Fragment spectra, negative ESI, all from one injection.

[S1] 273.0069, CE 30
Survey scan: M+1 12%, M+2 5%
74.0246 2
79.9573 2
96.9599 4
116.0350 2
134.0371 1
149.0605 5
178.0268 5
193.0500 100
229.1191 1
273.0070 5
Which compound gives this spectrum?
Ion C10H9O7S-, likely [M-H]- of C10H10O7S; structure open. Class: Cinnamic acids and derivatives. Observed at 3.5 min.
Ranked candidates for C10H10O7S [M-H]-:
- ferulic acid 4-sulfate, COc1cc(C=CC(=O)O)ccc1OS(=O)(=O)O, p=0.48
- Isoferulic acid 3-sulfate, COc1ccc(C=CC(=O)O)cc1OS(=O)(=O)O, p=0.09
- other, p=0.43

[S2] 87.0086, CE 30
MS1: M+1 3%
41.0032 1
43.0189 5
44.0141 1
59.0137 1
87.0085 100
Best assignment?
Assigned ions: 59.0137 C2H3O2-, 43.0189 C2H3O-, 41.0032 C2HO-. Ion formula C3H3O3-; adduct and structure open. Observed at 3.5 min.

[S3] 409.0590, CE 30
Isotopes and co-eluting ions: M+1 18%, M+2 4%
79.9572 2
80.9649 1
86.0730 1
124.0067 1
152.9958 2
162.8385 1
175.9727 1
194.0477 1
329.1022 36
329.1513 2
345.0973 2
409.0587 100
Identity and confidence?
Main product ions: 345.0973 C18H17O7-, 329.1022 C18H17O6-. Ion C18H17O9S-, likely [M-H]- of C18H18O9S; structure open. Observed at 3.5 min.

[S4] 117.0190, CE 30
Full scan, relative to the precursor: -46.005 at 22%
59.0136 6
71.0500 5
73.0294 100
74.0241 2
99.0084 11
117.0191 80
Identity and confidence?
Fragments: 99.0084 C4H3O3-, 73.0294 C3H5O2-, 59.0136 C2H3O2-. Ion formula C4H5O4-; adduct and structure open. Observed at 3.5 min.

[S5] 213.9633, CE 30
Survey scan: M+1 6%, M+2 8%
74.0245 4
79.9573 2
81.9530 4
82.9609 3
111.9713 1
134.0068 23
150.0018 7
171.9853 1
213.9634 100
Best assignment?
Fragments: 150.0018 C7H4NOS-, 134.0068 C7H4NS-. Ion C7H4NO3S2-, likely [M-H]- of C7H5NO3S2; structure open. Observed at 3.5 min.
Ranked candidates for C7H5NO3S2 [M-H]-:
- 2-Benzothiazolesulfonic acid, O=S(=O)(O)c1nc2ccccc2s1, p=0.08
- 4-isothiocyanatobenzenesulfonic acid, O=S(=O)(O)c1ccc(N=C=S)cc1, p=0.05
- other, p=0.87

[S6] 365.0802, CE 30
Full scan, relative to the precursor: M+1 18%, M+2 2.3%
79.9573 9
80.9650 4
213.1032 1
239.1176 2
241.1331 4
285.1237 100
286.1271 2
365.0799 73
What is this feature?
Fragment formulas: 285.1237 C16H17N2O3-, 80.9650 HO3S-. Ion C16H17N2O6S-, likely [M-H]- of C16H18N2O6S; structure open. Observed at 3.6 min.

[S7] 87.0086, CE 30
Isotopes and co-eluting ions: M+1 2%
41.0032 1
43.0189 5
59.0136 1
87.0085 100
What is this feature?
Fragment formulas: 59.0136 C2H3O2-, 43.0189 C2H3O-, 41.0032 C2HO-. Ion formula C3H3O3-; adduct and structure open. Observed at 3.6 min.

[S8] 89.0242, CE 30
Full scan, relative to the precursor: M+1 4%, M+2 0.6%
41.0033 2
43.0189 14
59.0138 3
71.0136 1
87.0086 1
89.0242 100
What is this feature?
Ion formula C3H5O3-; adduct and structure open. Observed at 3.6 min.

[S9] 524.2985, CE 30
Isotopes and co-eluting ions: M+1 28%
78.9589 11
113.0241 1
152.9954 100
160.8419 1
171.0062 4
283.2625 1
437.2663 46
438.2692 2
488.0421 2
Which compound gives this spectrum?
Fragment formulas: 437.2663 C21H42O7P-, 152.9954 C3H6O5P-. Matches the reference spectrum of LPS 18:0: C24H48NO9P, ion [M-H]-. Compound class: lysophosphatidylserine. Observed at 3.6 min.

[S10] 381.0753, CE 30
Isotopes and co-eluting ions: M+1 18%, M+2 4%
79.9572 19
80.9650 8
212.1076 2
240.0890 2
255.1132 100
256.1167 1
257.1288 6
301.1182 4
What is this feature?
Fragments: 257.1288 C15H17N2O2-, 255.1132 C15H15N2O2-, 80.9650 HO3S-. Formula C16H18N2O7S ([M-H]-), rings plus double bonds: 9. No structure assigned. Observed at 3.6 min.

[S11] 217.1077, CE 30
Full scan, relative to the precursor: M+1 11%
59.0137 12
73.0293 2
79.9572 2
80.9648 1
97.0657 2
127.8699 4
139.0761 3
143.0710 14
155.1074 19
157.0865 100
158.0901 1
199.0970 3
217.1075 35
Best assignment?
Fragment formulas: 157.0865 C8H13O3-, 155.1074 C9H15O2-. Ion formula C10H17O5-; adduct and structure open. Observed at 3.6 min.

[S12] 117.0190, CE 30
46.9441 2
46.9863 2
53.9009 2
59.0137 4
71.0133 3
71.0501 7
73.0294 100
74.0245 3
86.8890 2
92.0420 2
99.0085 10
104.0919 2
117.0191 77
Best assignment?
Main product ions: 99.0085 C4H3O3-, 73.0294 C3H5O2-. Ion formula C4H5O4-; adduct and structure open. Observed at 3.6 min.

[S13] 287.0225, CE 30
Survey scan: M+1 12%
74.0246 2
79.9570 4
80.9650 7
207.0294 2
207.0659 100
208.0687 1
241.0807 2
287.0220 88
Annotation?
Assigned ions: 207.0659 C11H11O4-, 80.9650 HO3S-. Ion C11H11O7S-, likely [M-H]- of C11H12O7S; structure open. Observed at 3.6 min.
Ranked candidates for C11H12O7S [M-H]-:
- O=C1CCC(Cc2ccc(OS(=O)(=O)O)c(O)c2)O1, p=0.22
- O=C1CCC(Cc2ccc(O)c(OS(=O)(=O)O)c2)O1, p=0.12
- other, p=0.66

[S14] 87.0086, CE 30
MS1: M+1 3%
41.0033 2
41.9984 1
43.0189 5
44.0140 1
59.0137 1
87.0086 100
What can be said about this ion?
Peaks explained: 59.0137 C2H3O2-, 43.0189 C2H3O-, 41.0033 C2HO-. Ion formula C3H3O3-; adduct and structure open. Observed at 3.6 min.

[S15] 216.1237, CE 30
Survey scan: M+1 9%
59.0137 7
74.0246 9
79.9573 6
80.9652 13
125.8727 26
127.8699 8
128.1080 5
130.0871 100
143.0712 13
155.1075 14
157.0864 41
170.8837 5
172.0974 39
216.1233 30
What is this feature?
Fragments: 172.0974 C8H14NO3-, 157.0864 C8H13O3-, 155.1075 C9H15O2-, 143.0712 C7H11O3-, 130.0871 C6H12NO2-, 74.0246 C2H4NO2-. Ion formula C10H18NO4-; adduct and structure open. Class: Carboxylic acids and derivatives. Observed at 3.6 min.

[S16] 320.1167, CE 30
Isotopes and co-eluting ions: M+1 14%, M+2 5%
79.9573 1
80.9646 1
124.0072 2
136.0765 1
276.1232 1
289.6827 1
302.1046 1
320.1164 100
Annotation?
Assigned ions: 136.0765 C8H10NO-, 124.0072 C2H6NO3S-. Ion C13H22NO6S-, likely [M-H]- of C13H23NO6S; structure open. Observed at 3.6 min.

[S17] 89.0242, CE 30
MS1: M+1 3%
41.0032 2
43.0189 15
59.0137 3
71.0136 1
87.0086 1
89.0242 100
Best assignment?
Fragments: 59.0137 C2H3O2-, 43.0189 C2H3O-. Ion formula C3H5O3-; adduct and structure open. Observed at 3.6 min.

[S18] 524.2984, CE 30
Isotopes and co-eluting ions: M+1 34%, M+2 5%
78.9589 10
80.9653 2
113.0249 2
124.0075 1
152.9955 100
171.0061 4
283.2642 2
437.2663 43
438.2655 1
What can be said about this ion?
Fragments: 437.2663 C21H42O7P-, 152.9955 C3H6O5P-, 78.9589 O3P-. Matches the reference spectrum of LPS 18:0: C24H48NO9P, ion [M-H]-. Compound class: lysophosphatidylserine. Observed at 3.7 min.

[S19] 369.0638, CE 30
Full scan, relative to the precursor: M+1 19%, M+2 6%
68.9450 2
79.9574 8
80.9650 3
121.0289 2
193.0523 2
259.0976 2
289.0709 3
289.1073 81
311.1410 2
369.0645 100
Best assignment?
Best formula C16H18O8S as [M-H]-; not identified further. Observed at 3.7 min.

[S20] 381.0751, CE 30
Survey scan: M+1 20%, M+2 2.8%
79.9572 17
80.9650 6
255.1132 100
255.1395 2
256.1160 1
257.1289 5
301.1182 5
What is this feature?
Formula only (level 4): C16H18N2O7S, [M-H]-. Observed at 3.7 min.

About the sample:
Species: Mus musculus
Mass spectrometer: Thermo Orbitrap Exploris 120
Study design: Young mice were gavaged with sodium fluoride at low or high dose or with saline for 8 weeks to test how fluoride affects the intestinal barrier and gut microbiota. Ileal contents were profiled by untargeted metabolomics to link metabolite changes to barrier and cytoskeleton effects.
Sample metadata: dose: 12 mg/kg; strain: C57BL/6J; material: ileal contents; time: 8 weeks; extract: 80% methanol-water; treatment: sodium fluoride (gavage)
Dataset: High fluoride exposure disrupts the intestinal microbiota and induces intestinal barrier damage
Accession: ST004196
